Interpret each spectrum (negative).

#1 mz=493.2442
strong (>30%): 493.243 [C26H37O9- precursor]
medium (5-30%): 447.240 [C25H35O7- loss of CH2O2] 457.186
Call: Ion formula C26H37O9-; adduct and structure open. Confidence 0.96.

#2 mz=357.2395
strong (>30%): 129.103 [C6H13N2O-] 357.240 [C18H33N2O5- precursor]
medium (5-30%): 116.072 [C5H10NO2-] 185.130 [C9H17N2O2- loss of C9H16O3] 229.120 [C10H17N2O4- loss of C8H16O]
weak (<5%): 112.040 [C5H6NO2-] 171.115 [C8H15N2O2- loss of C10H18O3] 173.093 [C7H13N2O3- loss of C11H20O2] 215.104 [C9H15N2O4- loss of C9H18O]
Call: Ion formula C18H33N2O5-; adduct and structure open. Confidence 0.99.

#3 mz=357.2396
strong (>30%): 129.103 [C6H13N2O-] 357.240 [C18H33N2O5- precursor]
medium (5-30%): 116.072 [C5H10NO2-] 185.130 [C9H17N2O2- loss of C9H16O3] 229.119 [C10H17N2O4- loss of C8H16O]
weak (<5%): 112.040 [C5H6NO2-] 171.114 [C8H15N2O2- loss of C10H18O3] 173.093 [C7H13N2O3- loss of C11H20O2] 215.104 [C9H15N2O4- loss of C9H18O] 339.228
Call: Ion formula C18H33N2O5-; adduct and structure open. Confidence 0.99.
